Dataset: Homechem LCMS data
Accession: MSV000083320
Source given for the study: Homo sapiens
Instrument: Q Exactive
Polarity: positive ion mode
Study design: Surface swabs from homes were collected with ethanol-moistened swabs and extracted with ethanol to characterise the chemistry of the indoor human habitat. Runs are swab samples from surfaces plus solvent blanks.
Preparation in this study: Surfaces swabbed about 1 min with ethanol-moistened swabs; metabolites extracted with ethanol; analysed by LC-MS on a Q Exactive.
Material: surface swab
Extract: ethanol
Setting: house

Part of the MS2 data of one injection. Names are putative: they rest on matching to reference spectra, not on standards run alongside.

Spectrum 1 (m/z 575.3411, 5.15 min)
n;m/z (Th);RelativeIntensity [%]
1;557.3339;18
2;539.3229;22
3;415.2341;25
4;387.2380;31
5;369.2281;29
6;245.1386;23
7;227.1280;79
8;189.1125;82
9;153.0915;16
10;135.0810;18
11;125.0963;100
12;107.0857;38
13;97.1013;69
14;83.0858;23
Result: Formula C25H46N6O9 ([M+H]+), rings plus double bonds: 6. No structure assigned.
Peaks:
  m/z 387.2380 C20H35O7+ loss of C5H12N6O2
  m/z 369.2281 C20H33O6+
  m/z 245.1386 C12H21O5+
  m/z 227.1280 C12H19O4+
  m/z 189.1125 C9H17O4+
  m/z 153.0915 C9H13O2+
  m/z 107.0857 C8H11+
  m/z 97.1013 C7H13+
  m/z 83.0858 C6H11+

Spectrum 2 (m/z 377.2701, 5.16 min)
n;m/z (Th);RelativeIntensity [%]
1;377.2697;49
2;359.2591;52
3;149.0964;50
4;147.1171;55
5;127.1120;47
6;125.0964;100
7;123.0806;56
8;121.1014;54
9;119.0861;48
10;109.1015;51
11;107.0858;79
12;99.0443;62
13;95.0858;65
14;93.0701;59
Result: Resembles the [M+H]+ spectrum of 5-(1,2,4a,5-tetramethyl-7-oxo-3,4,8,8a-tetrahydro-2H-naphthalen-1-yl)-3-methylpentanoic acid (CC1=CC(=O)CC2C1(C)CCC(C)C2(C)CCC(C)CC(=O)O, m/z 321.2424); the precursor differs by +C3H4O. Ion C23H37O4+, neutral C23H36O4. The scaffold is a hypothesis.
Peaks:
  m/z 377.2697 C23H37O4+ (precursor)
  m/z 149.0964 C10H13O+
  m/z 147.1171 C11H15+
  m/z 123.0806 C8H11O+
  m/z 121.1014 C9H13+
  m/z 119.0861 C9H11+
  m/z 109.1015 C8H13+
  m/z 107.0858 C8H11+
  m/z 99.0443 C5H7O2+
  m/z 95.0858 C7H11+
  m/z 93.0701 C7H9+

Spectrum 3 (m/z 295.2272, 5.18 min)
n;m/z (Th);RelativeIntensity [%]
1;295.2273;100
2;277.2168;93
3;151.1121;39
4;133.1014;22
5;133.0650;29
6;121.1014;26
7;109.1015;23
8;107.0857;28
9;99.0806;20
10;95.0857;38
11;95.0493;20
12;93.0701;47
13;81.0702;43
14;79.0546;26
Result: Ion formula C18H31O3+; adduct and structure open. Estimated probability 1.00.
Peaks:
  m/z 295.2273 C18H31O3+ (precursor)
  m/z 277.2168 C18H29O2+ loss of H2O
  m/z 151.1121 C10H15O+ loss of C8H16O2
  m/z 133.1014 C10H13+ loss of C8H18O3
  m/z 133.0650 C9H9O+ loss of C9H22O2
  m/z 121.1014 C9H13+ loss of C9H18O3
  m/z 109.1015 C8H13+ loss of C10H18O3
  m/z 107.0857 C8H11+ loss of C10H20O3
  m/z 99.0806 C6H11O+ loss of C12H20O2
  m/z 95.0857 C7H11+
  m/z 95.0493 C6H7O+
  m/z 93.0701 C7H9+
  m/z 81.0702 C6H9+
  m/z 79.0546 C6H7+

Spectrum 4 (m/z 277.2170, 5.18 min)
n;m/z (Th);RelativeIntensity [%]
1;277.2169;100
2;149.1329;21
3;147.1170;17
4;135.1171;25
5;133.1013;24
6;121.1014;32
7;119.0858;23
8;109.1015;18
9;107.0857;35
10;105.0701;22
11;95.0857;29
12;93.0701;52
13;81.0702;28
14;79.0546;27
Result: Ion formula C18H29O2+; adduct and structure open. Estimated probability 1.00.
Peaks:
  m/z 277.2169 C18H29O2+ (precursor)
  m/z 149.1329 C11H17+ loss of C7H12O2
  m/z 147.1170 C11H15+ loss of C7H14O2
  m/z 135.1171 C10H15+ loss of C8H14O2
  m/z 133.1013 C10H13+ loss of C8H16O2
  m/z 121.1014 C9H13+ loss of C9H16O2
  m/z 119.0858 C9H11+ loss of C9H18O2
  m/z 109.1015 C8H13+ loss of C10H16O2
  m/z 107.0857 C8H11+ loss of C10H18O2
  m/z 105.0701 C8H9+ loss of C10H20O2
  m/z 95.0857 C7H11+ loss of C11H18O2
  m/z 93.0701 C7H9+ loss of C11H20O2
  m/z 81.0702 C6H9+ loss of C12H20O2
  m/z 79.0546 C6H7+ loss of C12H22O2

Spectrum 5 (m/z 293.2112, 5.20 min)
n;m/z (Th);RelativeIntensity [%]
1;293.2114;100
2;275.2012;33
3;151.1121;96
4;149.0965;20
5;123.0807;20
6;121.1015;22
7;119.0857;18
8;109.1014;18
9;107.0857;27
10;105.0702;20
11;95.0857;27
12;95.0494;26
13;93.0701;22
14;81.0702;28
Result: Ion formula C18H29O3+; adduct and structure open. Estimated probability 1.00.
Peaks:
  m/z 293.2114 C18H29O3+ (precursor)
  m/z 275.2012 C18H27O2+ loss of H2O
  m/z 151.1121 C10H15O+ loss of C8H14O2
  m/z 149.0965 C10H13O+ loss of C8H16O2
  m/z 123.0807 C8H11O+ loss of C10H18O2
  m/z 121.1015 C9H13+ loss of C9H16O3
  m/z 119.0857 C9H11+ loss of C9H18O3
  m/z 109.1014 C8H13+ loss of C10H16O3
  m/z 107.0857 C8H11+ loss of C10H18O3
  m/z 105.0702 C8H9+ loss of C10H20O3
  m/z 95.0857 C7H11+ loss of C11H18O3
  m/z 95.0494 C6H7O+ loss of C12H22O2
  m/z 93.0701 C7H9+
  m/z 81.0702 C6H9+

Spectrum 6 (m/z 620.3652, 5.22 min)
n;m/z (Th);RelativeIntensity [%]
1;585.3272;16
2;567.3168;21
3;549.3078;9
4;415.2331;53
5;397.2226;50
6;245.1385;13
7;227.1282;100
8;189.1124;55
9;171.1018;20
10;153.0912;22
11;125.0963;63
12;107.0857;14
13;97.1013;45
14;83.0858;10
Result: Best ion formula, uncertain: C30H54NO12+.
Peaks:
  m/z 585.3272 C30H49O11+ loss of H2O + NH3
  m/z 567.3168 C30H47O10+ loss of 2 H2O + NH3
  m/z 549.3078 C30H45O9+ loss of H9NO3
  m/z 415.2331 C21H35O8+
  m/z 397.2226 C21H33O7+
  m/z 245.1385 C12H21O5+
  m/z 227.1282 C12H19O4+
  m/z 189.1124 C9H17O4+
  m/z 171.1018 C9H15O3+
  m/z 153.0912 C9H13O2+
  m/z 107.0857 C8H11+
  m/z 97.1013 C7H13+
  m/z 83.0858 C6H11+

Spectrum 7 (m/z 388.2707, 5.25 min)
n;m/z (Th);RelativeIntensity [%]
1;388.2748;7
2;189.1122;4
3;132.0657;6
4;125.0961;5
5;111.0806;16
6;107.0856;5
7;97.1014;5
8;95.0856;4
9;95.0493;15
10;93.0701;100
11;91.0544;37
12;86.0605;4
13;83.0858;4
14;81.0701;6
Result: Ion formula C20H38NO6+; adduct and structure open. Estimated probability 0.91.
Peaks:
  m/z 111.0806 C7H11O+
  m/z 107.0856 C8H11+
  m/z 97.1014 C7H13+
  m/z 95.0856 C7H11+
  m/z 95.0493 C6H7O+
  m/z 93.0701 C7H9+
  m/z 91.0544 C7H7+
  m/z 83.0858 C6H11+
  m/z 81.0701 C6H9+

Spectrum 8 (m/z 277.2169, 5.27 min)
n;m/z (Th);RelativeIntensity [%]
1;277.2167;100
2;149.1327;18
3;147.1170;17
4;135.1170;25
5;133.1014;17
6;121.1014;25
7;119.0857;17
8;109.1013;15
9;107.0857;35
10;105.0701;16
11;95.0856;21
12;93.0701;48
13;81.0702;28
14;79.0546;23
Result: Ion formula C18H29O2+; adduct and structure open. Estimated probability 1.00.
Peaks:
  m/z 277.2167 C18H29O2+ (precursor)
  m/z 149.1327 C11H17+ loss of C7H12O2
  m/z 147.1170 C11H15+ loss of C7H14O2
  m/z 135.1170 C10H15+ loss of C8H14O2
  m/z 133.1014 C10H13+ loss of C8H16O2
  m/z 121.1014 C9H13+ loss of C9H16O2
  m/z 119.0857 C9H11+ loss of C9H18O2
  m/z 109.1013 C8H13+ loss of C10H16O2
  m/z 107.0857 C8H11+ loss of C10H18O2
  m/z 105.0701 C8H9+ loss of C10H20O2
  m/z 95.0856 C7H11+ loss of C11H18O2
  m/z 93.0701 C7H9+ loss of C11H20O2
  m/z 81.0702 C6H9+ loss of C12H20O2
  m/z 79.0546 C6H7+ loss of C12H22O2

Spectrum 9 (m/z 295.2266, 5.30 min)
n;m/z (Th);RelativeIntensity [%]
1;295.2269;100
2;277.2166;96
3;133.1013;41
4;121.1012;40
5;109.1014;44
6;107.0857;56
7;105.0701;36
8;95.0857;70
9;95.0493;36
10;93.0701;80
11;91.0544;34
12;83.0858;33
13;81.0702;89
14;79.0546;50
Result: Ion formula C18H31O3+; adduct and structure open. Estimated probability 1.00.
Peaks:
  m/z 295.2269 C18H31O3+ (precursor)
  m/z 277.2166 C18H29O2+ loss of H2O
  m/z 133.1013 C10H13+ loss of C8H18O3
  m/z 121.1012 C9H13+ loss of C9H18O3
  m/z 109.1014 C8H13+ loss of C10H18O3
  m/z 107.0857 C8H11+ loss of C10H20O3
  m/z 105.0701 C8H9+ loss of C10H22O3
  m/z 95.0857 C7H11+
  m/z 95.0493 C6H7O+
  m/z 93.0701 C7H9+
  m/z 91.0544 C7H7+
  m/z 83.0858 C6H11+
  m/z 81.0702 C6H9+
  m/z 79.0546 C6H7+

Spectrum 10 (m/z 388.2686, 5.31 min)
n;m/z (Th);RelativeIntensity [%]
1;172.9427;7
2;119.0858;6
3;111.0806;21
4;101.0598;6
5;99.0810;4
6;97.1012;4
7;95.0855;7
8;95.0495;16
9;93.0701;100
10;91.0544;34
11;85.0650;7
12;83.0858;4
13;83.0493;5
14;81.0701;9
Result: Ion formula C20H38NO6+; adduct and structure open. Estimated probability 0.91.
Peaks:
  m/z 119.0858 C9H11+
  m/z 111.0806 C7H11O+
  m/z 101.0598 C5H9O2+
  m/z 95.0855 C7H11+
  m/z 95.0495 C6H7O+
  m/z 93.0701 C7H9+
  m/z 91.0544 C7H7+
  m/z 85.0650 C5H9O+
  m/z 83.0493 C5H7O+
  m/z 81.0701 C6H9+

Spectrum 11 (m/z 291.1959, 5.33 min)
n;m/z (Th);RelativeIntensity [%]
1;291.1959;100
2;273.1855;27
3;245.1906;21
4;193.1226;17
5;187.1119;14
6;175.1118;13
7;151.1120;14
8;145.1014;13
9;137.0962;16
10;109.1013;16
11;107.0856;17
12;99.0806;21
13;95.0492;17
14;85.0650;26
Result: Ion formula C18H27O3+; adduct and structure open. Estimated probability 1.00.
Peaks:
  m/z 291.1959 C18H27O3+ (precursor)
  m/z 273.1855 C18H25O2+ loss of H2O
  m/z 245.1906 C17H25O+ loss of CH2O2
  m/z 193.1226 C12H17O2+ loss of C6H10O
  m/z 187.1119 C13H15O+ loss of C5H12O2
  m/z 175.1118 C12H15O+ loss of C6H12O2
  m/z 151.1120 C10H15O+ loss of C8H12O2
  m/z 145.1014 C11H13+ loss of C7H14O3
  m/z 137.0962 C9H13O+ loss of C9H14O2
  m/z 109.1013 C8H13+ loss of C10H14O3
  m/z 107.0856 C8H11+ loss of C10H16O3
  m/z 99.0806 C6H11O+ loss of C12H16O2
  m/z 95.0492 C6H7O+ loss of C12H20O2
  m/z 85.0650 C5H9O+

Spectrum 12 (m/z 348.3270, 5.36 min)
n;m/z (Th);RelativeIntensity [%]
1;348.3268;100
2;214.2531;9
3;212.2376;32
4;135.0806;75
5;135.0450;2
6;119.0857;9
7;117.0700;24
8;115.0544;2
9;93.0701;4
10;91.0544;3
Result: Ion formula C23H42NO+; adduct and structure open. Class: Benzene and substituted derivatives. Estimated probability 1.00.
Peaks:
  m/z 348.3268 C23H42NO+ (precursor)
  m/z 214.2531 C14H32N+ loss of C9H10O
  m/z 212.2376 C14H30N+ loss of C9H12O
  m/z 119.0857 C9H11+
  m/z 117.0700 C9H9+
  m/z 93.0701 C7H9+

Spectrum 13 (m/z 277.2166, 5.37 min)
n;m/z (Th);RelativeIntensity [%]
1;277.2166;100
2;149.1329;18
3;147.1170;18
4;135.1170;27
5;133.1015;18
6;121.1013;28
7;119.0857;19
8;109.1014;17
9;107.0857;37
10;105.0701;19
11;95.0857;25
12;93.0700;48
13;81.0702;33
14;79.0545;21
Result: Ion formula C18H29O2+; adduct and structure open. Estimated probability 1.00.
Peaks:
  m/z 277.2166 C18H29O2+ (precursor)
  m/z 149.1329 C11H17+ loss of C7H12O2
  m/z 147.1170 C11H15+ loss of C7H14O2
  m/z 135.1170 C10H15+ loss of C8H14O2
  m/z 133.1015 C10H13+ loss of C8H16O2
  m/z 121.1013 C9H13+ loss of C9H16O2
  m/z 119.0857 C9H11+ loss of C9H18O2
  m/z 109.1014 C8H13+ loss of C10H16O2
  m/z 107.0857 C8H11+ loss of C10H18O2
  m/z 105.0701 C8H9+ loss of C10H20O2
  m/z 95.0857 C7H11+ loss of C11H18O2
  m/z 93.0700 C7H9+ loss of C11H20O2
  m/z 81.0702 C6H9+ loss of C12H20O2
  m/z 79.0545 C6H7+ loss of C12H22O2

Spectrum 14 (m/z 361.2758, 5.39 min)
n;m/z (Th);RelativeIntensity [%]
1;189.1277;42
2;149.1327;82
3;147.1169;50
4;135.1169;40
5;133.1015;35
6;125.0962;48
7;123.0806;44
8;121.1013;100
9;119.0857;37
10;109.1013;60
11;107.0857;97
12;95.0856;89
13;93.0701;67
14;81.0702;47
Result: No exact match. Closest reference: FA 18:4 ethyl ester ([M+H]+ 305.2475), shifted by +56.0262 (+C3H4O). Formula C23H36O3, [M+H]+. The scaffold is a hypothesis.
Peaks:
  m/z 189.1277 C13H17O+ loss of C10H20O2
  m/z 149.1327 C11H17+
  m/z 147.1169 C11H15+
  m/z 135.1169 C10H15+
  m/z 133.1015 C10H13+
  m/z 123.0806 C8H11O+
  m/z 121.1013 C9H13+
  m/z 119.0857 C9H11+
  m/z 109.1013 C8H13+
  m/z 107.0857 C8H11+
  m/z 95.0856 C7H11+
  m/z 93.0701 C7H9+
  m/z 81.0702 C6H9+

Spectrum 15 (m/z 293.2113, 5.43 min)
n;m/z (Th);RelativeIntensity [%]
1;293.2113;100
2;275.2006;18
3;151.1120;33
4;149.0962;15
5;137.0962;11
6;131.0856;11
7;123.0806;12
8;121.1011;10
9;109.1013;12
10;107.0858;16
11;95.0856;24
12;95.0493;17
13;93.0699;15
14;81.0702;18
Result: Ion formula C18H29O3+; adduct and structure open. Estimated probability 1.00.
Peaks:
  m/z 293.2113 C18H29O3+ (precursor)
  m/z 275.2006 C18H27O2+ loss of H2O
  m/z 151.1120 C10H15O+ loss of C8H14O2
  m/z 149.0962 C10H13O+ loss of C8H16O2
  m/z 137.0962 C9H13O+ loss of C9H16O2
  m/z 131.0856 C10H11+ loss of C8H18O3
  m/z 123.0806 C8H11O+ loss of C10H18O2
  m/z 121.1011 C9H13+ loss of C9H16O3
  m/z 109.1013 C8H13+ loss of C10H16O3
  m/z 107.0858 C8H11+ loss of C10H18O3
  m/z 95.0856 C7H11+ loss of C11H18O3
  m/z 95.0493 C6H7O+ loss of C12H22O2
  m/z 93.0699 C7H9+
  m/z 81.0702 C6H9+

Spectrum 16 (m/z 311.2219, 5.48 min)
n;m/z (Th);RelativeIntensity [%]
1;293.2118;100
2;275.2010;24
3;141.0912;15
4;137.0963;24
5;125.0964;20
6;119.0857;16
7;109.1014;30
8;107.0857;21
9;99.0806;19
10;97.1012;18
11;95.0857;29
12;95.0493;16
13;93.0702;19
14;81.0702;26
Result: Ion formula C18H31O4+; adduct and structure open. Estimated probability 1.00.
Peaks:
  m/z 293.2118 C18H29O3+ loss of H2O
  m/z 275.2010 C18H27O2+ loss of 2 H2O
  m/z 141.0912 C8H13O2+ loss of C10H18O2
  m/z 137.0963 C9H13O+ loss of C9H18O3
  m/z 119.0857 C9H11+ loss of C9H20O4
  m/z 109.1014 C8H13+
  m/z 107.0857 C8H11+
  m/z 99.0806 C6H11O+
  m/z 97.1012 C7H13+
  m/z 95.0857 C7H11+
  m/z 95.0493 C6H7O+
  m/z 93.0702 C7H9+
  m/z 81.0702 C6H9+

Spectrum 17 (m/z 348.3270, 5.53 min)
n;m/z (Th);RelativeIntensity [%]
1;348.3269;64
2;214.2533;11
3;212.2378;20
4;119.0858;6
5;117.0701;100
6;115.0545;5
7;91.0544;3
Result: Ion formula C23H42NO+; adduct and structure open. Estimated probability 1.00.
Peaks:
  m/z 348.3269 C23H42NO+ (precursor)
  m/z 214.2533 C14H32N+ loss of C9H10O
  m/z 212.2378 C14H30N+ loss of C9H12O
  m/z 119.0858 C9H11+
  m/z 117.0701 C9H9+
  m/z 115.0545 C9H7+

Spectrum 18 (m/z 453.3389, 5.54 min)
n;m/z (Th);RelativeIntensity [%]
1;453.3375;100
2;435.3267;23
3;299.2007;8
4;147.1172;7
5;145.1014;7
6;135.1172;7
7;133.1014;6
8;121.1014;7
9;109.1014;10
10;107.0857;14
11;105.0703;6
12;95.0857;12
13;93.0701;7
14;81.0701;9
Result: Ion formula C30H45O3+; adduct and structure open. Estimated probability 1.00.
Peaks:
  m/z 453.3375 C30H45O3+ (precursor)
  m/z 435.3267 C30H43O2+ loss of H2O
  m/z 299.2007 C20H27O2+ loss of C10H18O
  m/z 147.1172 C11H15+
  m/z 145.1014 C11H13+
  m/z 135.1172 C10H15+
  m/z 133.1014 C10H13+
  m/z 121.1014 C9H13+
  m/z 109.1014 C8H13+
  m/z 107.0857 C8H11+
  m/z 105.0703 C8H9+
  m/z 95.0857 C7H11+
  m/z 93.0701 C7H9+
  m/z 81.0701 C6H9+

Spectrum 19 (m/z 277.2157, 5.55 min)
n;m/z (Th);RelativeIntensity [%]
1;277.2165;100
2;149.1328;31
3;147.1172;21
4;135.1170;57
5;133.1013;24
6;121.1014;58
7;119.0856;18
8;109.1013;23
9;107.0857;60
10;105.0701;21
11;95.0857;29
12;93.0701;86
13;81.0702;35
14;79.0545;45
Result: Ion formula C18H29O2+; adduct and structure open. Estimated probability 1.00.
Peaks:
  m/z 277.2165 C18H29O2+ (precursor)
  m/z 149.1328 C11H17+ loss of C7H12O2
  m/z 147.1172 C11H15+ loss of C7H14O2
  m/z 135.1170 C10H15+ loss of C8H14O2
  m/z 133.1013 C10H13+ loss of C8H16O2
  m/z 121.1014 C9H13+ loss of C9H16O2
  m/z 119.0856 C9H11+ loss of C9H18O2
  m/z 109.1013 C8H13+ loss of C10H16O2
  m/z 107.0857 C8H11+ loss of C10H18O2
  m/z 105.0701 C8H9+ loss of C10H20O2
  m/z 95.0857 C7H11+ loss of C11H18O2
  m/z 93.0701 C7H9+ loss of C11H20O2
  m/z 81.0702 C6H9+ loss of C12H20O2
  m/z 79.0545 C6H7+ loss of C12H22O2

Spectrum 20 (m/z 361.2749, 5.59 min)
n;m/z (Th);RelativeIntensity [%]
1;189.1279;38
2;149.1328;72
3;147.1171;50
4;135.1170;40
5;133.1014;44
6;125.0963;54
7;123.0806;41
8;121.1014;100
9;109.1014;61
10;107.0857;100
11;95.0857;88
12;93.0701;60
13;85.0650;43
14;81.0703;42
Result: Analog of FA 18:4 ethyl ester; mass difference +56.0262, +C3H4O. So [M+H]+ of C23H36O3. The formula is firmer than the structure.
Peaks:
  m/z 189.1279 C13H17O+ loss of C10H20O2
  m/z 149.1328 C11H17+
  m/z 147.1171 C11H15+
  m/z 135.1170 C10H15+
  m/z 133.1014 C10H13+
  m/z 123.0806 C8H11O+
  m/z 121.1014 C9H13+
  m/z 109.1014 C8H13+
  m/z 107.0857 C8H11+
  m/z 95.0857 C7H11+
  m/z 93.0701 C7H9+
  m/z 85.0650 C5H9O+
  m/z 81.0703 C6H9+

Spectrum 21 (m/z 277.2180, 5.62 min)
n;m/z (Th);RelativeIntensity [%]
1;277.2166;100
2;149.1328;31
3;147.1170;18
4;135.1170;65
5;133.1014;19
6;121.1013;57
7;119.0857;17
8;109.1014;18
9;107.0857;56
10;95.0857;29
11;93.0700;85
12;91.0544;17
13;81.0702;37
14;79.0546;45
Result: Ion formula C18H29O2+; adduct and structure open. Estimated probability 1.00.
Peaks:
  m/z 277.2166 C18H29O2+ (precursor)
  m/z 149.1328 C11H17+ loss of C7H12O2
  m/z 147.1170 C11H15+ loss of C7H14O2
  m/z 135.1170 C10H15+ loss of C8H14O2
  m/z 133.1014 C10H13+ loss of C8H16O2
  m/z 121.1013 C9H13+ loss of C9H16O2
  m/z 119.0857 C9H11+ loss of C9H18O2
  m/z 109.1014 C8H13+ loss of C10H16O2
  m/z 107.0857 C8H11+ loss of C10H18O2
  m/z 95.0857 C7H11+ loss of C11H18O2
  m/z 93.0700 C7H9+ loss of C11H20O2
  m/z 91.0544 C7H7+ loss of C11H22O2
  m/z 81.0702 C6H9+ loss of C12H20O2
  m/z 79.0546 C6H7+ loss of C12H22O2

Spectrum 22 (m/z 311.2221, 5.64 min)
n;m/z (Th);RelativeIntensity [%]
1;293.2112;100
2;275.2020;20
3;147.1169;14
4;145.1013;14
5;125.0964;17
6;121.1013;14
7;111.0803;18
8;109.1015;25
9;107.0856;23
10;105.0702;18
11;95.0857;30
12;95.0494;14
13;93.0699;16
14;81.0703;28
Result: Ion formula C18H31O4+; adduct and structure open. Estimated probability 1.00.
Peaks:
  m/z 293.2112 C18H29O3+ loss of H2O
  m/z 275.2020 C18H27O2+ loss of 2 H2O
  m/z 147.1169 C11H15+ loss of C7H16O4
  m/z 145.1013 C11H13+ loss of C7H18O4
  m/z 121.1013 C9H13+ loss of C9H18O4
  m/z 111.0803 C7H11O+
  m/z 109.1015 C8H13+
  m/z 107.0856 C8H11+
  m/z 105.0702 C8H9+
  m/z 95.0857 C7H11+
  m/z 95.0494 C6H7O+
  m/z 93.0699 C7H9+
  m/z 81.0703 C6H9+

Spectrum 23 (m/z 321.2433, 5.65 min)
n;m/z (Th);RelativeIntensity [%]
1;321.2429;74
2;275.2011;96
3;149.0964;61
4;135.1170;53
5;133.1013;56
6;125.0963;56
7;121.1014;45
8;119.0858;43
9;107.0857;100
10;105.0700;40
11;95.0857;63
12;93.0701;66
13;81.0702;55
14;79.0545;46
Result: Likely formula C20H32O3 ([M+H]+, ion C20H33O3+). Estimated probability 0.88.
Peaks:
  m/z 321.2429 C20H33O3+ (precursor)
  m/z 275.2011 C18H27O2+ loss of C2H6O
  m/z 149.0964 C10H13O+ loss of C10H20O2
  m/z 135.1170 C10H15+ loss of C10H18O3
  m/z 133.1013 C10H13+ loss of C10H20O3
  m/z 121.1014 C9H13+
  m/z 119.0858 C9H11+
  m/z 107.0857 C8H11+
  m/z 105.0700 C8H9+
  m/z 95.0857 C7H11+
  m/z 93.0701 C7H9+
  m/z 81.0702 C6H9+
  m/z 79.0545 C6H7+

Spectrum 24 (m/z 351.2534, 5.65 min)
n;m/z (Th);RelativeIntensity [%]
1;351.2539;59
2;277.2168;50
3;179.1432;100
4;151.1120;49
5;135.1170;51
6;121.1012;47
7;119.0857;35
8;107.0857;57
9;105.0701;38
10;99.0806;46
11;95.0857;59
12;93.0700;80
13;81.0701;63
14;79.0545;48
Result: Level 3: related to FA 18:3;O, with +C3H4O (+56.0262 Da). That gives C21H34O4 ([M+H]+). The scaffold is a hypothesis.
Peaks:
  m/z 351.2539 C21H35O4+ (precursor)
  m/z 277.2168 C18H29O2+ loss of C3H6O2
  m/z 179.1432 C12H19O+ loss of C9H16O3
  m/z 151.1120 C10H15O+
  m/z 135.1170 C10H15+
  m/z 121.1012 C9H13+
  m/z 119.0857 C9H11+
  m/z 107.0857 C8H11+
  m/z 105.0701 C8H9+
  m/z 99.0806 C6H11O+
  m/z 95.0857 C7H11+
  m/z 93.0700 C7H9+
  m/z 81.0701 C6H9+
  m/z 79.0545 C6H7+

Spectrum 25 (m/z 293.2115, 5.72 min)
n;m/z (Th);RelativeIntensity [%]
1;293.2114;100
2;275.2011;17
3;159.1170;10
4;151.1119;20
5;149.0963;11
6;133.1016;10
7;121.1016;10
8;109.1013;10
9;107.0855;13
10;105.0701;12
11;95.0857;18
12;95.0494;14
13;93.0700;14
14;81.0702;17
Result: Ion formula C18H29O3+; adduct and structure open. Estimated probability 1.00.
Peaks:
  m/z 293.2114 C18H29O3+ (precursor)
  m/z 275.2011 C18H27O2+ loss of H2O
  m/z 159.1170 C12H15+ loss of C6H14O3
  m/z 151.1119 C10H15O+ loss of C8H14O2
  m/z 149.0963 C10H13O+ loss of C8H16O2
  m/z 133.1016 C10H13+ loss of C8H16O3
  m/z 121.1016 C9H13+ loss of C9H16O3
  m/z 109.1013 C8H13+ loss of C10H16O3
  m/z 107.0855 C8H11+ loss of C10H18O3
  m/z 105.0701 C8H9+ loss of C10H20O3
  m/z 95.0857 C7H11+ loss of C11H18O3
  m/z 95.0494 C6H7O+ loss of C12H22O2
  m/z 93.0700 C7H9+
  m/z 81.0702 C6H9+

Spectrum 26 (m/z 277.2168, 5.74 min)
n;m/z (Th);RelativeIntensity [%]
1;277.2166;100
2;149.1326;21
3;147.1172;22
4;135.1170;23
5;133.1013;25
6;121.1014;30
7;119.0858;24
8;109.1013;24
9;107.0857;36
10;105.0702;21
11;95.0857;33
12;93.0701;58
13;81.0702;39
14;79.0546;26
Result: Ion formula C18H29O2+; adduct and structure open. Estimated probability 1.00.
Peaks:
  m/z 277.2166 C18H29O2+ (precursor)
  m/z 149.1326 C11H17+ loss of C7H12O2
  m/z 147.1172 C11H15+ loss of C7H14O2
  m/z 135.1170 C10H15+ loss of C8H14O2
  m/z 133.1013 C10H13+ loss of C8H16O2
  m/z 121.1014 C9H13+ loss of C9H16O2
  m/z 119.0858 C9H11+ loss of C9H18O2
  m/z 109.1013 C8H13+ loss of C10H16O2
  m/z 107.0857 C8H11+ loss of C10H18O2
  m/z 105.0702 C8H9+ loss of C10H20O2
  m/z 95.0857 C7H11+ loss of C11H18O2
  m/z 93.0701 C7H9+ loss of C11H20O2
  m/z 81.0702 C6H9+ loss of C12H20O2
  m/z 79.0546 C6H7+ loss of C12H22O2

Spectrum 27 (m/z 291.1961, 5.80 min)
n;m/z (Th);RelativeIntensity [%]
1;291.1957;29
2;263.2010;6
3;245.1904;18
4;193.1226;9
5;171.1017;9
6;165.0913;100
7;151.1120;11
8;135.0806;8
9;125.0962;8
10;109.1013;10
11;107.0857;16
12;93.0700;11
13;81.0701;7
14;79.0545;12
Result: Ion formula C18H27O3+; adduct and structure open. Estimated probability 1.00.
Peaks:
  m/z 291.1957 C18H27O3+ (precursor)
  m/z 263.2010 C17H27O2+ loss of CO
  m/z 245.1904 C17H25O+ loss of CH2O2
  m/z 193.1226 C12H17O2+ loss of C6H10O
  m/z 171.1017 C9H15O3+ loss of C9H12
  m/z 165.0913 C10H13O2+ loss of C8H14O
  m/z 151.1120 C10H15O+ loss of C8H12O2
  m/z 109.1013 C8H13+ loss of C10H14O3
  m/z 107.0857 C8H11+ loss of C10H16O3
  m/z 93.0700 C7H9+ loss of C11H18O3
  m/z 81.0701 C6H9+
  m/z 79.0545 C6H7+

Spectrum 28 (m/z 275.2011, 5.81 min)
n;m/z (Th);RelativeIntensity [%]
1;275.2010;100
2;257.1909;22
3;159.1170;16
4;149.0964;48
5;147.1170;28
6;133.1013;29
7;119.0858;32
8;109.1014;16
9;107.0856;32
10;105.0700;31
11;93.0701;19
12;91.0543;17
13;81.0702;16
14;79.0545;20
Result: Ion formula C18H27O2+; adduct and structure open. Class: Fatty Acyls. Estimated probability 1.00.
Peaks:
  m/z 275.2010 C18H27O2+ (precursor)
  m/z 257.1909 C18H25O+ loss of H2O
  m/z 159.1170 C12H15+ loss of C6H12O2
  m/z 149.0964 C10H13O+ loss of C8H14O
  m/z 147.1170 C11H15+ loss of C7H12O2
  m/z 133.1013 C10H13+ loss of C8H14O2
  m/z 119.0858 C9H11+ loss of C9H16O2
  m/z 109.1014 C8H13+ loss of C10H14O2
  m/z 107.0856 C8H11+ loss of C10H16O2
  m/z 105.0700 C8H9+ loss of C10H18O2
  m/z 93.0701 C7H9+ loss of C11H18O2
  m/z 91.0543 C7H7+ loss of C11H20O2
  m/z 81.0702 C6H9+ loss of C12H18O2
  m/z 79.0545 C6H7+ loss of C12H20O2

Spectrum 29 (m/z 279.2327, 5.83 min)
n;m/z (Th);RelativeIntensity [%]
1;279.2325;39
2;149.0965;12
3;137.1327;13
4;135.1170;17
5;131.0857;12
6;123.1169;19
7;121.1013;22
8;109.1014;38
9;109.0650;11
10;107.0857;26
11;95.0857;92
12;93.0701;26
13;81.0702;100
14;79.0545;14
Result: Ion formula C18H31O2+; adduct and structure open. Class: Fatty Acyls. Estimated probability 1.00.
Peaks:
  m/z 279.2325 C18H31O2+ (precursor)
  m/z 149.0965 C10H13O+ loss of C8H18O
  m/z 137.1327 C10H17+ loss of C8H14O2
  m/z 135.1170 C10H15+ loss of C8H16O2
  m/z 131.0857 C10H11+ loss of C8H20O2
  m/z 123.1169 C9H15+ loss of C9H16O2
  m/z 121.1013 C9H13+ loss of C9H18O2
  m/z 109.1014 C8H13+ loss of C10H18O2
  m/z 109.0650 C7H9O+ loss of C11H22O
  m/z 107.0857 C8H11+ loss of C10H20O2
  m/z 95.0857 C7H11+ loss of C11H20O2
  m/z 93.0701 C7H9+ loss of C11H22O2
  m/z 81.0702 C6H9+ loss of C12H22O2
  m/z 79.0545 C6H7+

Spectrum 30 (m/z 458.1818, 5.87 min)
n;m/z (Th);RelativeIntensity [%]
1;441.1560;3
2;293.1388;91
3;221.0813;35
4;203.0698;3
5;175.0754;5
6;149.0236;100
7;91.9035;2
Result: Ion formula C24H28NO8+; adduct and structure open. Class: Benzene and substituted derivatives. Estimated probability 0.99.
Peaks:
  m/z 293.1388 C16H21O5+ loss of C8H7NO3
  m/z 221.0813 C12H13O4+
  m/z 175.0754 C11H11O2+
  m/z 149.0236 C8H5O3+

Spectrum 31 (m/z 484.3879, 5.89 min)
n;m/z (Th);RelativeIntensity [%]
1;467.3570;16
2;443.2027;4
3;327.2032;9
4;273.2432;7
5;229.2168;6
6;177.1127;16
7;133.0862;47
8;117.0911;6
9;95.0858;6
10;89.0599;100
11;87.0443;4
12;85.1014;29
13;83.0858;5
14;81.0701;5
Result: Likely formula C24H50O8 ([M+NH4]+, ion C24H54NO8+). Estimated probability 0.99.
Candidates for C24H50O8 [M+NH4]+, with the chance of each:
  CCCCCCCCCCOCCOCCOCCOCCOCCOCCOCCO (0.50)
  not listed (0.50)
Peaks:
  m/z 467.3570 C24H51O8+ loss of NH3
  m/z 229.2168 C14H29O2+
  m/z 177.1127 C8H17O4+
  m/z 133.0862 C6H13O3+
  m/z 117.0911 C6H13O2+
  m/z 95.0858 C7H11+
  m/z 89.0599 C4H9O2+
  m/z 87.0443 C4H7O2+
  m/z 85.1014 C6H13+
  m/z 83.0858 C6H11+
  m/z 81.0701 C6H9+

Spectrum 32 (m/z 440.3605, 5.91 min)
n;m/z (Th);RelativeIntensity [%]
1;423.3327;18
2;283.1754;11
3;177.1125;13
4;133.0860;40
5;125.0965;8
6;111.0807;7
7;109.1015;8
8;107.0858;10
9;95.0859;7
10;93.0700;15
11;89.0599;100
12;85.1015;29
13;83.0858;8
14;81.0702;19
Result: Likely formula C22H46O7 ([M+NH4]+, ion C22H50NO7+). Class: Organooxygen compounds. Estimated probability 0.91.
Candidates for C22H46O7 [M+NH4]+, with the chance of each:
  CCCCCCCCCCOCCOCCOCCOCCOCCOCCO (0.47)
  CC(C)CCCCCCCOCCOCCOCCOCCOCCOCCO (0.04)
  not listed (0.49)
Peaks:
  m/z 423.3327 C22H47O7+ loss of NH3
  m/z 283.1754 C12H27O7+ loss of C10H23N
  m/z 177.1125 C8H17O4+
  m/z 133.0860 C6H13O3+
  m/z 111.0807 C7H11O+
  m/z 109.1015 C8H13+
  m/z 107.0858 C8H11+
  m/z 95.0859 C7H11+
  m/z 93.0700 C7H9+
  m/z 89.0599 C4H9O2+
  m/z 85.1015 C6H13+
  m/z 83.0858 C6H11+
  m/z 81.0702 C6H9+

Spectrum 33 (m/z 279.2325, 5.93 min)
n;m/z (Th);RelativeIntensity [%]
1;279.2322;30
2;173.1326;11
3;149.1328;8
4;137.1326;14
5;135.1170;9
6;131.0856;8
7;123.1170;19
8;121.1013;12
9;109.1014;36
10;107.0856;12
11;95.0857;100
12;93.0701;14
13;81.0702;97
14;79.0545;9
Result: [M+H]+ of FA 18:3, C18H30O2; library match, given at the level the spectrum supports.
Peaks:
  m/z 279.2322 C18H31O2+ (precursor)
  m/z 149.1328 C11H17+ loss of C7H14O2
  m/z 137.1326 C10H17+ loss of C8H14O2
  m/z 135.1170 C10H15+ loss of C8H16O2
  m/z 131.0856 C10H11+ loss of C8H20O2
  m/z 123.1170 C9H15+ loss of C9H16O2
  m/z 121.1013 C9H13+ loss of C9H18O2
  m/z 109.1014 C8H13+ loss of C10H18O2
  m/z 107.0856 C8H11+ loss of C10H20O2
  m/z 95.0857 C7H11+ loss of C11H20O2
  m/z 93.0701 C7H9+ loss of C11H22O2
  m/z 81.0702 C6H9+ loss of C12H22O2
  m/z 79.0545 C6H7+
